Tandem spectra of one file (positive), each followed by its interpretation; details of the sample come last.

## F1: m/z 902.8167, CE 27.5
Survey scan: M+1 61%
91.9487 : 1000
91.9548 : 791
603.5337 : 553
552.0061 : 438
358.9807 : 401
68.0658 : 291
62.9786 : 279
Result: Level 3: TG 54:3 | C57H104O6 | [M+NH4]+. It comes off at 1764 s.
Assigned peaks: 603.5337: C39H71O4+

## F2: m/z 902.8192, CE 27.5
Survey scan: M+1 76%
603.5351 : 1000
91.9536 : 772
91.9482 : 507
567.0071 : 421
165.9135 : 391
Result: Lipid: TG 54:3 (C57H104O6, [M+NH4]+). It comes off at 1673 s.
Assigned peaks: 603.5351: C39H71O4+

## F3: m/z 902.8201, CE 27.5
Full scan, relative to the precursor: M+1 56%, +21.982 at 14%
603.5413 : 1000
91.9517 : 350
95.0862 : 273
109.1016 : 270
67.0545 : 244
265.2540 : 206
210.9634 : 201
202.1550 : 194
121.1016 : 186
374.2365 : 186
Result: triacylglycerol; TG 54:3; C57H104O6; [M+NH4]+. It comes off at 1464 s.
Assigned peaks: 67.0545: C5H7+ | 95.0862: C7H11+ | 109.1016: C8H13+ | 121.1016: C9H13+ | 265.2540: C18H33O+ | 374.2365: C22H32NO4+ | 603.5413: C39H71O4+

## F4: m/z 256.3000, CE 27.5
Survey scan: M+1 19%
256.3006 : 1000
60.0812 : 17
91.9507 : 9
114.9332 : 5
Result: Ion formula C17H38N+; adduct and structure open. Class: Organonitrogen compounds. (p = 1.00). It comes off at 1583 s.
Assigned peaks: 60.0812: C3H10N+ | 256.3006: precursor

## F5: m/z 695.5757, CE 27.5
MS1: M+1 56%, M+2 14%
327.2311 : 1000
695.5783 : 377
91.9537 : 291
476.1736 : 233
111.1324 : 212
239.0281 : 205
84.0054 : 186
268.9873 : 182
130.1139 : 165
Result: Unassigned. It comes off at 1474 s.

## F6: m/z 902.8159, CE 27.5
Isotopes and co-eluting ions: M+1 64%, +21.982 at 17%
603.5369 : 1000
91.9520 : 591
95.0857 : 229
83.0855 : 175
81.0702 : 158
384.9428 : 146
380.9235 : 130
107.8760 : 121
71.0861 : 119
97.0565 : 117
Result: Lipid: TG 54:3 (C57H104O6, [M+NH4]+). Sum composition; the individual chains are not resolved. It comes off at 1948 s.
Assigned peaks: 71.0861: C5H11+ | 81.0702: C6H9+ | 83.0855: C6H11+ | 95.0857: C7H11+ | 603.5369: C39H71O4+

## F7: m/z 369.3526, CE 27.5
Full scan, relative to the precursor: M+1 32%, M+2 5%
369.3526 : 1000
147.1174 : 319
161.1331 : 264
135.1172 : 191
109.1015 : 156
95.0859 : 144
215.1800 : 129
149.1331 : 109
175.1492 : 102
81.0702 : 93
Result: Ion formula C27H45+; adduct and structure open. Class: Steroids and steroid derivatives. (p = 1.00). It comes off at 1444 s.
Assigned peaks: 81.0702: C6H9+ | 95.0859: C7H11+ | 109.1015: C8H13+ | 135.1172: C10H15+ | 147.1174: C11H15+ | 149.1331: C11H17+ | 161.1331: C12H17+ | 175.1492: C13H19+ | 215.1800: C16H23+ | 369.3526: precursor

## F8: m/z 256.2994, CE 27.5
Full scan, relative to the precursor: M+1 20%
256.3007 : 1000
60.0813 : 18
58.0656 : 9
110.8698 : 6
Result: Ion formula C17H38N+; adduct and structure open. Class: Organonitrogen compounds. (p = 1.00). It comes off at 1988 s.
Assigned peaks: 58.0656: C3H8N+ | 60.0813: C3H10N+ | 256.3007: precursor

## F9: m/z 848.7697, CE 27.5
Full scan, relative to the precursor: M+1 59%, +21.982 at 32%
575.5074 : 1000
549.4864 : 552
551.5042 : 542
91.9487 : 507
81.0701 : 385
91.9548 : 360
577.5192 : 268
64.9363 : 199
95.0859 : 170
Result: triacylglycerol; TG 50:2; C53H98O6; [M+NH4]+. It comes off at 1639 s.
Assigned peaks: 81.0701: C6H9+ | 95.0859: C7H11+ | 549.4864: C35H65O4+ | 551.5042: C35H67O4+ | 575.5074: C37H67O4+ | 577.5192: C37H69O4+

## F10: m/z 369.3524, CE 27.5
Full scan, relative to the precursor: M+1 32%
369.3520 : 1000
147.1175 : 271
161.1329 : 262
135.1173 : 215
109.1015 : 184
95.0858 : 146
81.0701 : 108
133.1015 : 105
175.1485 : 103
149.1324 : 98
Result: Ion formula C27H45+; adduct and structure open. Class: Steroids and steroid derivatives. (p = 1.00). It comes off at 1508 s.
Assigned peaks: 81.0701: C6H9+ | 95.0858: C7H11+ | 109.1015: C8H13+ | 133.1015: C10H13+ | 135.1173: C10H15+ | 147.1175: C11H15+ | 149.1324: C11H17+ | 161.1329: C12H17+ | 175.1485: C13H19+ | 369.3520: precursor

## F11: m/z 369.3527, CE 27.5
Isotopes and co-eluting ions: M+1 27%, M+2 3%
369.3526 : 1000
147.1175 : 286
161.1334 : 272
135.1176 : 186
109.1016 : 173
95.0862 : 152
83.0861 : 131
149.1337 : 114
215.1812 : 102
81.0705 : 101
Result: Ion formula C27H45+; adduct and structure open. Class: Steroids and steroid derivatives. (p = 1.00). It comes off at 1421 s.
Assigned peaks: 81.0705: C6H9+ | 83.0861: C6H11+ | 95.0862: C7H11+ | 109.1016: C8H13+ | 135.1176: C10H15+ | 147.1175: C11H15+ | 149.1337: C11H17+ | 161.1334: C12H17+ | 215.1812: C16H23+ | 369.3526: precursor

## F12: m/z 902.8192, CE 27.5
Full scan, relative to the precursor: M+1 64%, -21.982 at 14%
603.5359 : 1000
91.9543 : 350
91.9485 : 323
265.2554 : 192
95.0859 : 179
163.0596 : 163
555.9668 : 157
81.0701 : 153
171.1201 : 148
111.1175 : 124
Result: Lipid: TG 54:3 (C57H104O6, [M+NH4]+). It comes off at 1499 s.
Assigned peaks: 81.0701: C6H9+ | 95.0859: C7H11+ | 111.1175: C8H15+ | 163.0596: C6H11O5+ | 265.2554: C18H33O+ | 603.5359: C39H71O4+

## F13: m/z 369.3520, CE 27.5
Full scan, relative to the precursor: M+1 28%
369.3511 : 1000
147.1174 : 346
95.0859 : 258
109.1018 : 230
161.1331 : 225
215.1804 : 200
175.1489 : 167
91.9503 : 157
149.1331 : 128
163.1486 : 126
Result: Ion formula C27H45+; adduct and structure open. Class: Steroids and steroid derivatives. (p = 1.00). It comes off at 1533 s.
Assigned peaks: 95.0859: C7H11+ | 109.1018: C8H13+ | 147.1174: C11H15+ | 149.1331: C11H17+ | 161.1331: C12H17+ | 163.1486: C12H19+ | 175.1489: C13H19+ | 215.1804: C16H23+ | 369.3511: precursor

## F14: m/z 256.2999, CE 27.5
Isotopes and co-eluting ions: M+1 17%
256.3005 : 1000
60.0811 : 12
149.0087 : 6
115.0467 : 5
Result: Ion formula C17H38N+; adduct and structure open. Class: Organonitrogen compounds. (p = 1.00). It comes off at 1684 s.
Assigned peaks: 60.0811: C3H10N+ | 256.3005: precursor

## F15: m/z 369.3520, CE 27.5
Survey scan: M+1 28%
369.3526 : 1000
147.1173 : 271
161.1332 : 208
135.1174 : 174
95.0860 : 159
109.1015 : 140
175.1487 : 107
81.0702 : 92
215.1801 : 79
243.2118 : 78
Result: Ion formula C27H45+; adduct and structure open. Class: Steroids and steroid derivatives. (p = 1.00). It comes off at 1903 s.
Assigned peaks: 81.0702: C6H9+ | 95.0860: C7H11+ | 109.1015: C8H13+ | 135.1174: C10H15+ | 147.1173: C11H15+ | 161.1332: C12H17+ | 175.1487: C13H19+ | 215.1801: C16H23+ | 243.2118: C18H27+ | 369.3526: precursor

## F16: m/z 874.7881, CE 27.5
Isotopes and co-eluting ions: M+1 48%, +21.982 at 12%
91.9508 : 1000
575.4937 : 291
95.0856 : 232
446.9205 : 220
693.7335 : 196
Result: Not annotated. It comes off at 1672 s.

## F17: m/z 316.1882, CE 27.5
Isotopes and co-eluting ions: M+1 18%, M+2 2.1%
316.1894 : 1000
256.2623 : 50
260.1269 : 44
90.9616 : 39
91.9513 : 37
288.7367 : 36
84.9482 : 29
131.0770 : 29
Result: Unassigned. It comes off at 1860 s.

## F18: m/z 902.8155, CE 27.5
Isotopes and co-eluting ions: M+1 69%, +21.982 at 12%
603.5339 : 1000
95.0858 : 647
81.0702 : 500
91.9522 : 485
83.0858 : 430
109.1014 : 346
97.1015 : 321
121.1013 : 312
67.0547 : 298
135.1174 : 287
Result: triacylglycerol; TG 54:3; C57H104O6; [M+NH4]+. It comes off at 2054 s.
Assigned peaks: 67.0547: C5H7+ | 81.0702: C6H9+ | 83.0858: C6H11+ | 95.0858: C7H11+ | 97.1015: C7H13+ | 109.1014: C8H13+ | 121.1013: C9H13+ | 135.1174: C10H15+ | 603.5339: C39H71O4+

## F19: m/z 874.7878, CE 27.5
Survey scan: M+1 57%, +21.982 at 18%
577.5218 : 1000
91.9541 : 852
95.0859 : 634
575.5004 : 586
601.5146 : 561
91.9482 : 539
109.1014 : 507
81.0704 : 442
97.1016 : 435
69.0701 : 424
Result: Lipid: TG 52:3 (C55H100O6, [M+NH4]+). It comes off at 1507 s.
Assigned peaks: 69.0701: C5H9+ | 81.0704: C6H9+ | 95.0859: C7H11+ | 97.1016: C7H13+ | 109.1014: C8H13+ | 577.5218: C37H69O4+

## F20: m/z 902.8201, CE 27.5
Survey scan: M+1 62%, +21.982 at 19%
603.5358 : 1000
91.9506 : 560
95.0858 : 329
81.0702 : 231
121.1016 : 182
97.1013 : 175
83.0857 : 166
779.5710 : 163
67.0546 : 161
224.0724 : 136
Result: [M+NH4]+ of TG 54:3, C57H104O6 (rule-based lipid annotation). It comes off at 1442 s.
Assigned peaks: 67.0546: C5H7+ | 81.0702: C6H9+ | 83.0857: C6H11+ | 95.0858: C7H11+ | 97.1013: C7H13+ | 121.1016: C9H13+ | 603.5358: C39H71O4+

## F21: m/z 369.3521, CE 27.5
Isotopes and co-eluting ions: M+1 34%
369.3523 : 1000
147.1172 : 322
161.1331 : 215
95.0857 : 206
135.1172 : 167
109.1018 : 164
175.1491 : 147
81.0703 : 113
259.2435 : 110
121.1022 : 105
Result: Ion formula C27H45+; adduct and structure open. Class: Steroids and steroid derivatives. (p = 1.00). It comes off at 1487 s.
Assigned peaks: 81.0703: C6H9+ | 95.0857: C7H11+ | 109.1018: C8H13+ | 121.1022: C9H13+ | 135.1172: C10H15+ | 147.1172: C11H15+ | 161.1331: C12H17+ | 175.1491: C13H19+ | 259.2435: C19H31+ | 369.3523: precursor

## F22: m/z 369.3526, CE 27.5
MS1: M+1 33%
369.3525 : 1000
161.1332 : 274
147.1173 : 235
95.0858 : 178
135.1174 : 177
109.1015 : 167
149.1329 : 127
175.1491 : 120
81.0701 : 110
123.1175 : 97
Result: Ion formula C27H45+; adduct and structure open. Class: Steroids and steroid derivatives. (p = 1.00). It comes off at 1465 s.
Assigned peaks: 81.0701: C6H9+ | 95.0858: C7H11+ | 109.1015: C8H13+ | 123.1175: C9H15+ | 135.1174: C10H15+ | 147.1173: C11H15+ | 149.1329: C11H17+ | 161.1332: C12H17+ | 175.1491: C13H19+ | 369.3525: precursor

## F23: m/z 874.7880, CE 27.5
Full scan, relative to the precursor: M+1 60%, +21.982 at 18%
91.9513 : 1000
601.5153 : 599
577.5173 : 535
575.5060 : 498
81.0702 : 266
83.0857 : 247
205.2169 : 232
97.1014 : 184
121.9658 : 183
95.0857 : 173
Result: Lipid: TG 52:3 (C55H100O6, [M+NH4]+). Only the total of carbons and double bonds is known. It comes off at 1485 s.
Assigned peaks: 81.0702: C6H9+ | 83.0857: C6H11+ | 95.0857: C7H11+ | 97.1014: C7H13+ | 575.5060: C37H67O4+ | 577.5173: C37H69O4+

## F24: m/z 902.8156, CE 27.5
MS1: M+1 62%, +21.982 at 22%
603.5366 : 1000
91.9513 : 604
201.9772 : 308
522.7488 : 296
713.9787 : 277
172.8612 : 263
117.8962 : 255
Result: [M+NH4]+ of TG 54:3, C57H104O6 (rule-based lipid annotation). It comes off at 1903 s.
Assigned peaks: 603.5366: C39H71O4+

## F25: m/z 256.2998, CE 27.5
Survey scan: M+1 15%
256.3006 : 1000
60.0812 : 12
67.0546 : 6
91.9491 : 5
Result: Ion formula C17H38N+; adduct and structure open. Class: Organonitrogen compounds. (p = 1.00). It comes off at 1633 s.
Assigned peaks: 60.0812: C3H10N+ | 256.3006: precursor

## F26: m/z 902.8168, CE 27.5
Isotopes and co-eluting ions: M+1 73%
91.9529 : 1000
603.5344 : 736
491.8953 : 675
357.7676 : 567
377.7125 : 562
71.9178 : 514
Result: Lipid: TG 54:3 (C57H104O6, [M+NH4]+). It comes off at 1825 s.
Assigned peaks: 603.5344: C39H71O4+

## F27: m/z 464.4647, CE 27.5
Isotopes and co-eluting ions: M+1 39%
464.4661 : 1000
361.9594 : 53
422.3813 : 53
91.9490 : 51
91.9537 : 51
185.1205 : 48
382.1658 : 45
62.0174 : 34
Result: Not annotated. It comes off at 1961 s.

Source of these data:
Species: Mus musculus
Instrument: Thermo Q Exactive Orbitrap
Study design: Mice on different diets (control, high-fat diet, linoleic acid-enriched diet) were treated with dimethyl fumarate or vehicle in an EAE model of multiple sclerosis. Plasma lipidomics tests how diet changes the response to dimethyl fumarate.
Run details: treatment: vehicle; material: blood plasma; medium: control diet; chromatography: Reversed phase; Thermo Acclaim C30 (150 x 2.1mm,3um); diet: ctrl
Study: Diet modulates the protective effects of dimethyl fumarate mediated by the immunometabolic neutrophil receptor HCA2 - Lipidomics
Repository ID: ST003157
